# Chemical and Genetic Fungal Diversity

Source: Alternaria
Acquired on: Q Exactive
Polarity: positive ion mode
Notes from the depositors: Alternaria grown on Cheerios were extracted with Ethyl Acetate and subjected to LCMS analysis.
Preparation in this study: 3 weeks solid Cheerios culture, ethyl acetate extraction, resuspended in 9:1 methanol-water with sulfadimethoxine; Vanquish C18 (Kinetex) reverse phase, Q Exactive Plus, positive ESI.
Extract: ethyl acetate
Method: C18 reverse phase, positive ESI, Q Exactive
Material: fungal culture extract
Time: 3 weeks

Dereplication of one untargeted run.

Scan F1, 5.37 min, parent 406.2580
strong (>30%): 211.1478 [C16H19+] 223.1478 [C17H19+] 293.1894 [C21H25O+] 371.2207 [C23H31O4+]
medium (5-30%): 239.1427 249.1633 275.1789 [C21H23+] 281.1892 [C20H25O+] 294.1927 372.2240
Call: C23H36NO5+; most likely C23H32O5 as [M+NH4]+. No structure assigned.

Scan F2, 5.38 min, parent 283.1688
strong (>30%): 223.1477 [C17H19+] 241.1582 [C17H21O+] 283.1689 [precursor]
medium (5-30%): 149.0958 [C10H13O+] 157.1009 [C12H13+] 197.1322 [C15H17+] 224.1545 225.1271 [C16H17O+] 237.1632 [C18H21+] 265.1581 [C19H21O+]
Call: Composition C19H23O2+; not identified further.

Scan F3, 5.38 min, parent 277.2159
strong (>30%): 277.2156 [precursor]
medium (5-30%): 81.0697 [C6H9+] 93.0697 [C7H9+] 95.0854 [C7H11+] 107.0854 [C8H11+] 121.1010 [C9H13+] 133.1010 [C10H13+] 147.1166 [C11H15+] 217.1946 [C16H25+] 259.2051 [C18H27O+]
Call: Composition C18H29O2+; not identified further. Likely class: Fatty Acyls.

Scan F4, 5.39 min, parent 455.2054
strong (>30%): 455.2056 [precursor]
medium (5-30%): 57.0701 [C4H9+] 69.0699 [C5H9+] 121.1010 [C9H13+] 137.0960 [C9H13O+] 145.1009 [C11H13+] 159.1166 [C12H15+] 163.1114 [C11H15O+] 174.0672 [C11H10O2+•] 203.1063 [C13H15O2+]
Call: Composition C26H31O7+; not identified further.

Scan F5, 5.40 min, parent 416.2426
strong (>30%): 74.0599 [C3H8NO+] 102.0548 [C4H8NO2+] 120.0653 [C4H10NO3+] 135.0438 [C8H7O2+] 213.1633 [C16H21+] 251.1789 [C19H23+] 271.2051 [C19H27O+]
medium (5-30%): 119.0853 [C9H11+] 253.1945 [C19H25+] 416.2434 [precursor]
Call: Composition C24H34NO5+; not identified further.

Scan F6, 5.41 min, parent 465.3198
strong (>30%): 287.2000 [C19H27O2+] 305.2104 [C19H29O3+] 447.3091 [C27H43O5+]
medium (5-30%): 85.0647 [C5H9O+] 145.1009 [C11H13+] 173.1322 [C13H17+] 251.1790 [C19H23+] 269.1895 389.2675 [C24H37O4+] 465.3195 [precursor]
Call: Composition C27H45O6+; not identified further. Likely class: Steroids and steroid derivatives.

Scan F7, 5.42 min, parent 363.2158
strong (>30%): 123.0438 [C7H7O2+] 205.1584 [C14H21O+] 223.1689 [C14H23O2+] 309.1843 [C21H25O2+] 327.1948 [C21H27O3+] 345.2052 [C21H29O4+] 363.2163 [precursor]
medium (5-30%): 95.0854 [C7H11+] 107.0854 [C8H11+] 141.0544 [C7H9O3+]
Call: Composition C21H31O5+; not identified further. Likely class: Prenol lipids.

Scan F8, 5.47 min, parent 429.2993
strong (>30%): 85.0646 [C5H9O+] 113.0594 [C6H9O2+] 287.1999 [C19H27O2+] 429.2985 [precursor]
medium (5-30%): 145.1009 [C11H13+] 147.1165 [C11H15+] 221.0440 251.1789 [C19H23+] 269.1894 [C19H25O+] 411.2883 [C27H39O3+]
Call: Composition C27H41O4+; not identified further.

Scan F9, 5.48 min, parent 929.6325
strong (>30%): 287.2000 [C19H27O2+] 305.2104 [C19H29O3+] 447.3094 [C27H43O5+] 465.3200 [C27H45O6+]
medium (5-30%): 251.1792 [C19H23+] 269.1896 [C19H25O+] 296.0650 306.2140 389.2677 [C24H37O4+] 466.3232
Call: Composition C54H89O12+; not identified further. Likely class: Steroids and steroid derivatives.

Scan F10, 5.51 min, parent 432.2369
strong (>30%): 119.0854 [C9H11+] 135.0802 [C9H11O+]
medium (5-30%): 107.0854 [C8H11+] 120.0653 [C4H10NO3+] 175.0387 [C10H7O3+] 177.0544 [C10H9O3+] 221.0440 [C11H9O5+] 222.0474 285.1843 [C19H25O2+] 414.2266 [C24H32NO5+]
Call: Composition C24H34NO6+; not identified further.

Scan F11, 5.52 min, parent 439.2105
strong (>30%): 69.0698 [C5H9+] 439.2093 [precursor]
medium (5-30%): 93.0697 [C7H9+] 107.0489 [C7H7O+] 121.1009 [C9H13+] 163.1113 [C11H15O+] 173.0594 [C11H9O2+] 174.0671 [C11H10O2+•] 351.1944 [C23H27O3+] 367.2258 [C24H31O3+]
Call: Composition C26H31O6+; not identified further.

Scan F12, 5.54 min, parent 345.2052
strong (>30%): 309.1842 [C21H25O2+] 327.1947 [C21H27O3+] 345.2049 [precursor]
medium (5-30%): 109.1011 [C8H13+] 123.0437 [C7H7O2+] 223.1477 [C17H19+] 229.1219 [C15H17O2+] 249.1637 [C19H21+] 267.1737 [C19H23O+] 291.1739 [C21H23O+]
Call: Composition C21H29O4+; not identified further.
